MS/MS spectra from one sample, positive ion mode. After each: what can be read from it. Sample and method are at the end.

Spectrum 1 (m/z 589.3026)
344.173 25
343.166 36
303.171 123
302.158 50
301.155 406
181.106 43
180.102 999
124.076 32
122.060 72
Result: C33H41N4O6+; most likely C33H40N4O6 as [M+H]+. No structure assigned. Likely class: Tetrapyrroles and derivatives. Observed at 4.3 min.
Ranked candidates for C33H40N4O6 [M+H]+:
  C=CC1=C(C)C(Cc2[nH]c(Cc3[nH]c(CC4NC(=O)C(C)=C4C=C)c(C)c3CCC(=O)O)c(CCC(=O)O)c2C)NC1=O (0.40)
  C=CC1=C(C)C(Cc2[nH]c(Cc3[nH]c(CC4NC(=O)C(C=C)=C4C)c(C)c3CCC(=O)O)c(CCC(=O)O)c2C)NC1=O (in silico) (0.03)
  not listed (0.57)
Fragment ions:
  303.171 = C17H23N2O3+
  301.155 = C17H21N2O3+
  180.102 = C10H14NO2+
  122.060 = C7H8NO+

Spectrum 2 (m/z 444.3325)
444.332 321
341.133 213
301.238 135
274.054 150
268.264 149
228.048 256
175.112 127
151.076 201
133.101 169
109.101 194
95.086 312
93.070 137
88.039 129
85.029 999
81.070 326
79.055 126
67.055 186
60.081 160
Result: Fragments are those of a acylcarnitine. Mass fits CAR 17:1;O2, C24H45NO6, as [M+H]+. The places of the oxygens and of any double bond are not determined. Observed at 4.3 min.
Fragment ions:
  444.332 = C24H46NO6+ precursor
  301.238 = C17H33O4+
  268.264 = C17H34NO+
  175.112 = C12H15O+
  151.076 = C9H11O2+
  133.101 = C10H13+
  109.101 = C8H13+
  95.086 = C7H11+
  93.070 = C7H9+
  88.039 = C3H6NO2+
  85.029 = C4H5O2+
  81.070 = C6H9+
  79.055 = C6H7+
  67.055 = C5H7+
  60.081 = C3H10N+

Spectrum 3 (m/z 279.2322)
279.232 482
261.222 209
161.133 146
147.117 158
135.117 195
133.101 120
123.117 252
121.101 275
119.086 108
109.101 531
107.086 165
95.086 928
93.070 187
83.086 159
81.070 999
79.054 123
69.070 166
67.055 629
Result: Ion formula C18H31O2+; adduct and structure open. Observed at 4.4 min.
Fragment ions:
  279.232 = C18H31O2+ precursor
  261.222 = C18H29O+
  161.133 = C12H17+
  147.117 = C11H15+
  135.117 = C10H15+
  133.101 = C10H13+
  123.117 = C9H15+
  121.101 = C9H13+
  119.086 = C9H11+
  109.101 = C8H13+
  107.086 = C8H11+
  95.086 = C7H11+
  93.070 = C7H9+
  83.086 = C6H11+
  81.070 = C6H9+
  79.054 = C6H7+
  69.070 = C5H9+
  67.055 = C5H7+

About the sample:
Organism: Mus musculus
Acquired on: Q Exactive
This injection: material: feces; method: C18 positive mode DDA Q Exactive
Data set: Maternal Infant Mouse Antibiotics
Keywords: antibiotics, milk
